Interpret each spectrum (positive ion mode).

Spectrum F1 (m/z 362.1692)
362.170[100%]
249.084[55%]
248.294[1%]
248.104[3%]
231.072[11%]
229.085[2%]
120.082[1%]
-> C16H25N3NaO5+; most likely C16H25N3O5 as [M+Na]+. No structure assigned. Estimated probability 0.99. Elutes at 542 s.
Structure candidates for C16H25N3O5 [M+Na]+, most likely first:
CCC(C)C(NC(=O)C1CCCN1C(=O)C1CCC(=O)N1)C(=O)O (in silico), p=0.14
CC(C)CC(NC(=O)C1CCCN1C(=O)C1CCC(=O)N1)C(=O)O (in silico), p=0.08
something else, p=0.78

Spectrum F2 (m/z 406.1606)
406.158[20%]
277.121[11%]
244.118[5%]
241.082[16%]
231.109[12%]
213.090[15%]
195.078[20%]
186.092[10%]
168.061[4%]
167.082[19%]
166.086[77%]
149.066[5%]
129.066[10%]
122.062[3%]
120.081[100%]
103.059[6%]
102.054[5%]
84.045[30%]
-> The ion is C19H24N3O7+. Class: Carboxylic acids and derivatives. Estimated probability 1.00. Elutes at 542 s.

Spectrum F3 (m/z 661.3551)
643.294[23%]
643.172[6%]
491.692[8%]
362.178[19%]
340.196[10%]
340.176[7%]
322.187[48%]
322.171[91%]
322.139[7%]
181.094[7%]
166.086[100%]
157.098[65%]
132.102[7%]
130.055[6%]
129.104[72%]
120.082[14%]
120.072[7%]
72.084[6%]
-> The ion is C32H49N6O9+. Another ion of the same compound would help confirm this. Estimated probability 0.91. Elutes at 543 s.

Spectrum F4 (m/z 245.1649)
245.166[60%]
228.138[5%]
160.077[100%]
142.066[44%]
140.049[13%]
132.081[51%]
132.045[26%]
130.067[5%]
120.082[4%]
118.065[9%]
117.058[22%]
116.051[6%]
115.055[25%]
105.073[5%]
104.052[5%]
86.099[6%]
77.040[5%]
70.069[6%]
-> C15H21N2O+; most likely C15H20N2O as [M+H]+. No structure assigned. Estimated probability 0.99. Elutes at 544 s.
Structure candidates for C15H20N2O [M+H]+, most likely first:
2'-(2-methylpropyl)spiro[1H-indole-3,3'-pyrrolidine]-2-one, CC(C)CC1NCCC12C(=O)Nc1ccccc12 (in silico), p=0.08
2'-tert-butylspiro[1H-indole-3,3'-pyrrolidine]-2-one, CC(C)(C)C1NCCC12C(=O)Nc1ccccc12, p=0.06
something else, p=0.86

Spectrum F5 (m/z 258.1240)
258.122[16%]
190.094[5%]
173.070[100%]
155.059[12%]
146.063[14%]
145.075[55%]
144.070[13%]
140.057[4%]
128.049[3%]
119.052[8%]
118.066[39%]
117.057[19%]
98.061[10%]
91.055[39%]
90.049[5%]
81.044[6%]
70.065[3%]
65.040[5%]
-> C14H16N3O2+; most likely C14H15N3O2 as [M+H]+. No structure assigned. Estimated probability 0.95. Elutes at 545 s.

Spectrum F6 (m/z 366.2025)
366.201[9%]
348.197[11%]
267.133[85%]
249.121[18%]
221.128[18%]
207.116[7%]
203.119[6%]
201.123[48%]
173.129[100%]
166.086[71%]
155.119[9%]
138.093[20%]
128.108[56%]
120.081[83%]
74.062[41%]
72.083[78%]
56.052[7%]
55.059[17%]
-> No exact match. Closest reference: Glu-Val-Phe, CC(C)C(NC(=O)C(N)CCC(=O)O)C(=O)NC(Cc1ccccc1)C(=O)O ([M+H]+ 394.1973), shifted by -27.9949 (-CO). So [M+H]+ of C18H27N3O5. The scaffold is a hypothesis. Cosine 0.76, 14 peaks. Elutes at 545 s.

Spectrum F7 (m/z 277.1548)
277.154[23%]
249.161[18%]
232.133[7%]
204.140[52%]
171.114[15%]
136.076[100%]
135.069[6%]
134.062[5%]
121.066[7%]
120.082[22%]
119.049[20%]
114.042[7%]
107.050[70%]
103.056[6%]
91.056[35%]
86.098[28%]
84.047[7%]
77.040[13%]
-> [M+H]+ of C15H20N2O3. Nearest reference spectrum Cyclo(Tyr-Leu), CC(C)CC1NC(=O)C(Cc2ccc(O)cc2)NC1=O; the fit is partial, so an isomer is as likely. Class: Organic acids and derivatives > Carboxylic acids and derivatives. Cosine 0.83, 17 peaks. Elutes at 547 s.

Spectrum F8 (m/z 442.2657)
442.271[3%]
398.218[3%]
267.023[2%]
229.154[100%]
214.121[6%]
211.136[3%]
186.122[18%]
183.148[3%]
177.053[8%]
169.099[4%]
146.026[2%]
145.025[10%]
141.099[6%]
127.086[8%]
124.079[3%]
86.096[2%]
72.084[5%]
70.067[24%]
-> C20H36N5O6+; most likely C20H35N5O6 as [M+H]+. No structure assigned. Estimated probability 0.96. Elutes at 548 s.
Structure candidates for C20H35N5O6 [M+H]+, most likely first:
CCC(C)C(NC(=O)C1CCCN1C(=O)C(NC(=O)C(N)CC(N)=O)C(C)C)C(=O)O (in silico), p=0.12
CC(C)CC(NC(=O)C1CCCN1C(=O)C(NC(=O)C(N)CC(N)=O)C(C)C)C(=O)O (in silico), p=0.06
something else, p=0.82

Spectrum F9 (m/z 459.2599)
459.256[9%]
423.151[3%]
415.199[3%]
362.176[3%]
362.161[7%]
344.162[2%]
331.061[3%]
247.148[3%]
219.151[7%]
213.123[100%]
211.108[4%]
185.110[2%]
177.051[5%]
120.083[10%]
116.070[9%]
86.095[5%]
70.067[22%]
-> C24H35N4O5+; most likely C24H34N4O5 as [M+H]+. No structure assigned. Class: Polypeptides. Estimated probability 0.96. Elutes at 548 s.
Structure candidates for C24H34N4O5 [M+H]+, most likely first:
CC(C)C(NC(=O)C(N)Cc1ccccc1)C(=O)N1CCCC1C(=O)N1CCCC1C(=O)O (in silico), p=0.15
something else, p=0.85

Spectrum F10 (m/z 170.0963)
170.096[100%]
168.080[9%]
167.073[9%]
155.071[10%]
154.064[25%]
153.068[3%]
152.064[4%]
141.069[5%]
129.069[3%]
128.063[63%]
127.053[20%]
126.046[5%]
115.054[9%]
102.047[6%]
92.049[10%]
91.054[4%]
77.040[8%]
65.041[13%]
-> The ion is C12H12N+. Estimated probability 1.00. Elutes at 549 s.

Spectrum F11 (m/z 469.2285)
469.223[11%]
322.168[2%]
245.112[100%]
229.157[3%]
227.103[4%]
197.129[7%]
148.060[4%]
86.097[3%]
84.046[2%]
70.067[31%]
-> The ion is C21H33N4O8+. Class: Polypeptides. Estimated probability 0.99. Elutes at 552 s.

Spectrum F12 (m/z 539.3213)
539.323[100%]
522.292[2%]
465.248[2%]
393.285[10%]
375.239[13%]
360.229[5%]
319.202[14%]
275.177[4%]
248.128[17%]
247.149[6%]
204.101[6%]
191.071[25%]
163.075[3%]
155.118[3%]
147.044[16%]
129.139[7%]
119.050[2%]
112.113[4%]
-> C30H43N4O5+; most likely C30H42N4O5 as [M+H]+. No structure assigned. Estimated probability 0.97. Elutes at 552 s.
Structure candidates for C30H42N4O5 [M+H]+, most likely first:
COc1ccc(C=CC(=O)N2CCCCNCCCNC(c3ccc(O)cc3)CC(=O)NCCC2)cc1OC (in silico), p=0.13
something else, p=0.87

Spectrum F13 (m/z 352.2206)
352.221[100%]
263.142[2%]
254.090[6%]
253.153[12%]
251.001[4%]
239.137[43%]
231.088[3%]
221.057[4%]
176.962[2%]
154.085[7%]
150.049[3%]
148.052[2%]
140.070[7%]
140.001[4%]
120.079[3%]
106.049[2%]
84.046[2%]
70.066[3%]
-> C16H31N3NaO4+; most likely C16H31N3O4 as [M+Na]+. No structure assigned. Estimated probability 0.91. Elutes at 553 s.

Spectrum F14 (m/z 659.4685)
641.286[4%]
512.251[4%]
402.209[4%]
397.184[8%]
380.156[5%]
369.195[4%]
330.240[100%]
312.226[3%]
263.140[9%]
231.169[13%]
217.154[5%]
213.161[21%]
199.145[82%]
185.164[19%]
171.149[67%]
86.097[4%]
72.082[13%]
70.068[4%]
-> The ion is C32H63N6O8+. Estimated probability 1.00. Elutes at 554 s.

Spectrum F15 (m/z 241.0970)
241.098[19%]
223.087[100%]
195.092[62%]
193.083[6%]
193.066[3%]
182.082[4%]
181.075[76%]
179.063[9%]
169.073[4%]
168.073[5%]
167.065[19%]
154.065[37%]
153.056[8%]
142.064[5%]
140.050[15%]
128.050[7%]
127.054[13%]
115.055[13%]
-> [M+H]+ of 3-(9H-pyrido(3,4-b)indol-1-yl)propanoic acid (C14H12N2O2); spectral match. O=C(O)CCc1nccc2c1[nH]c1ccccc12. Class: Alkaloids and derivatives / Harmala alkaloids. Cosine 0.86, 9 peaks. Elutes at 555 s.

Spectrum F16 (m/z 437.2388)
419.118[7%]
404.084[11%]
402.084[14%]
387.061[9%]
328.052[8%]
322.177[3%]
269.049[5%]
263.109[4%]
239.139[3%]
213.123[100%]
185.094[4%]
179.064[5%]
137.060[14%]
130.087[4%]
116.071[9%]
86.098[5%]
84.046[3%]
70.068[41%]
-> The ion is C21H33N4O6+. Another ion of the same compound would help confirm this. Estimated probability 0.92. Elutes at 556 s.

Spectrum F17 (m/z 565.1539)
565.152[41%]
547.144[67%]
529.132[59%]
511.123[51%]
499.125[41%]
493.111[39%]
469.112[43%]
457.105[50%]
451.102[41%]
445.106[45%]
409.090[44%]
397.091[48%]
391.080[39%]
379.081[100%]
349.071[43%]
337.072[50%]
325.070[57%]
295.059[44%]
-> Isoschaftoside, C26H28O14, [M+H]+, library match (level 2). SMILES O=c1cc(-c2ccc(O)cc2)oc2c(C3OC(CO)C(O)C(O)C3O)c(O)c(C3OCC(O)C(O)C3O)c(O)c12 Could also be Schaftoside (O=c1cc(-c2ccc(O)cc2)oc2c(C3OCC(O)C(O)C3O)c(O)c(C3OC(CO)C(O)C(O)C3O)c(O)c12). Belongs to Phenylpropanoids and polyketides > Flavonoids. Elutes at 559 s.

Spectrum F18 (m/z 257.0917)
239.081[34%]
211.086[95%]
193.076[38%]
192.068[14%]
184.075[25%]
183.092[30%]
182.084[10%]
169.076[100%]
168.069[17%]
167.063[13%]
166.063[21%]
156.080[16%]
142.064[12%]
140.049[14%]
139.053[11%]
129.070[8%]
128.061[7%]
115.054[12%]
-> C14H13N2O3+; most likely C14H12N2O3 as [M+H]+. No structure assigned. Estimated probability 1.00. Elutes at 559 s.

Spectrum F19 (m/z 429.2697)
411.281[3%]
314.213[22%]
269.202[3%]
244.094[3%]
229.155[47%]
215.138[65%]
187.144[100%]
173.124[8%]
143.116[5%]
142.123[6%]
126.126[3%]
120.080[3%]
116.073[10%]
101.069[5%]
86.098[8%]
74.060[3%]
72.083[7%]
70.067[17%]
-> The ion is C20H37N4O6+. Estimated probability 1.00. Elutes at 560 s.

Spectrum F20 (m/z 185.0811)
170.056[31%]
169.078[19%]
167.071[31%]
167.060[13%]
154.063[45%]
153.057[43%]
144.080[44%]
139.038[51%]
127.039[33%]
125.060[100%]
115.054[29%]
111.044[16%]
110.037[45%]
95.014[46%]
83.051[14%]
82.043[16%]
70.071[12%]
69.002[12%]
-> C9H13O4+; most likely C9H12O4 as [M+H]+. No structure assigned. Class: Phenols. Estimated probability 0.91. Elutes at 560 s.
Structure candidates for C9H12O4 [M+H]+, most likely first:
3,4,5-Trimethoxyphenol, COc1cc(O)cc(OC)c1OC, p=0.35
2,4,5-trimethoxyphenol, COc1cc(OC)c(OC)cc1O, p=0.06
2,3,5-trimethoxyphenol, COc1cc(O)c(OC)c(OC)c1, p=0.06
something else, p=0.53

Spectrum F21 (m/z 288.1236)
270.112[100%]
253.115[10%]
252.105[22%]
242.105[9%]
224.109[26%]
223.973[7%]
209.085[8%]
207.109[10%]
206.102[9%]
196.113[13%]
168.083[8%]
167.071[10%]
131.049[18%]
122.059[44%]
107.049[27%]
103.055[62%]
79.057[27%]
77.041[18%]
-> C16H18NO4+; most likely C16H17NO4 as [M+H]+. No structure assigned. Estimated probability 0.94. Elutes at 561 s.

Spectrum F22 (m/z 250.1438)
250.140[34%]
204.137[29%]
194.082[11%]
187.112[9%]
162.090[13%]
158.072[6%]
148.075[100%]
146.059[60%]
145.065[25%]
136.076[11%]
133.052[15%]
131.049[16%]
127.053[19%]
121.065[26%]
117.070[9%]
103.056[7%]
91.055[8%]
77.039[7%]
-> The ion is C14H20NO3+. Estimated probability 1.00. Elutes at 561 s.

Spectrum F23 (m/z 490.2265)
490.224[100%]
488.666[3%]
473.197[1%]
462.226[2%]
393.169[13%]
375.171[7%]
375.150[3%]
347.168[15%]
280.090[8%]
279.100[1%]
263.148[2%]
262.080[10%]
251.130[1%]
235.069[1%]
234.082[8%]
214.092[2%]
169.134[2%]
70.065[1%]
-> C21H33N5NaO7+; most likely C21H33N5O7 as [M+Na]+. No structure assigned. Class: Polypeptides. Estimated probability 0.91. Elutes at 562 s.
Structure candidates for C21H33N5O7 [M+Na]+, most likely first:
CCC(C)C(NC(=O)C(CCC(N)=O)NC(=O)C1CCC(=O)N1)C(=O)N1CCCC1C(=O)O (in silico), p=0.10
CC(C)CC(NC(=O)C(CCC(N)=O)NC(=O)C1CCC(=O)N1)C(=O)N1CCCC1C(=O)O (in silico), p=0.06
something else, p=0.84

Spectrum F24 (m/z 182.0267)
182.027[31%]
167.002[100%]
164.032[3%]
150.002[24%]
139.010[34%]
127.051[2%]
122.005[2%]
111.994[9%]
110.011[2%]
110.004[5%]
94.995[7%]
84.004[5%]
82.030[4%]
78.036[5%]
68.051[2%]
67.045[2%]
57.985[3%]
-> C8H8NO2S+; most likely C8H7NO2S as [M+H]+. No structure assigned. Estimated probability 0.97. Elutes at 562 s.

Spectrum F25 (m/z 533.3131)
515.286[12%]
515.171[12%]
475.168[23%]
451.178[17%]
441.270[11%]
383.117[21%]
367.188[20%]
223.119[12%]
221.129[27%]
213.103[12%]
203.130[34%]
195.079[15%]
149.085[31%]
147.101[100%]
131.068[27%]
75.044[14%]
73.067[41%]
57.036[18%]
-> Unknown. Elutes at 564 s.

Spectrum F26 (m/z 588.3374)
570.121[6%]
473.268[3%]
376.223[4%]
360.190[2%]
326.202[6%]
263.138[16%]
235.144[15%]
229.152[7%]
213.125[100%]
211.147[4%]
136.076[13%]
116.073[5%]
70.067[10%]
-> C30H46N5O7+; most likely C30H45N5O7 as [M+H]+. No structure assigned. Class: Polypeptides. Estimated probability 0.99. Elutes at 565 s.
Structure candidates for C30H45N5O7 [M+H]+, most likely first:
CCC(C)C(NC(=O)C(NC(=O)C(N)Cc1ccc(O)cc1)C(C)C)C(=O)N1CCCC1C(=O)N1CCCC1C(=O)O (in silico), p=0.14
CC(C)CC(NC(=O)C(NC(=O)C(N)Cc1ccc(O)cc1)C(C)C)C(=O)N1CCCC1C(=O)N1CCCC1C(=O)O (in silico), p=0.07
something else, p=0.79

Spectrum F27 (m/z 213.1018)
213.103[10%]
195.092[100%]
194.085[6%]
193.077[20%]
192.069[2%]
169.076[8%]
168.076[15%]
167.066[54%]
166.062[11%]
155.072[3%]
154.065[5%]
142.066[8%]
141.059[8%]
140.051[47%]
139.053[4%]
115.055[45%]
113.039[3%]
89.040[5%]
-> The ion is C13H13N2O+. Class: Harmala alkaloids. Estimated probability 1.00. Elutes at 566 s.

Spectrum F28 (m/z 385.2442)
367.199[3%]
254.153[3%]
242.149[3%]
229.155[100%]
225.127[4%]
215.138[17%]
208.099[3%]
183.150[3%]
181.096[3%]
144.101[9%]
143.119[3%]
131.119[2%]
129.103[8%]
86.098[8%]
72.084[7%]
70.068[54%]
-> C18H33N4O5+; most likely C18H32N4O5 as [M+H]+. No structure assigned. Class: Polypeptides. Estimated probability 0.98. Elutes at 566 s.
Structure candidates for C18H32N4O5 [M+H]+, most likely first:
CC(C)CC(NC(=O)C1CCCN1C(=O)CNC(=O)C(N)C(C)C)C(=O)O (in silico), p=0.04
CCC(C)C(NC(=O)C1CCCN1C(=O)CNC(=O)C(N)C(C)C)C(=O)O (in silico), p=0.04
CCC(C)C(NC(=O)C1CCCN1C(=O)C(NC(=O)CN)C(C)C)C(=O)O (in silico), p=0.03
something else, p=0.89

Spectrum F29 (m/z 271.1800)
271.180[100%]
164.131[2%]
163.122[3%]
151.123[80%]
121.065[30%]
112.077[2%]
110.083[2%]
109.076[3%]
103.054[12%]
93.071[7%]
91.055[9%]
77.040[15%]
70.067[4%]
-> The ion is C17H23N2O+. Estimated probability 0.99. Elutes at 571 s.

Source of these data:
Source given for the study: vinegar
Mass spectrometer: Agilent 5977B,  TripleTOF5600
Sample: material: commercial vinegar
Title: Comprehensive Metabolomic Comparison of Five Cereal Vinegars Using Non-Targeted and Chemical Isotope Labeling LC-MS Analysis
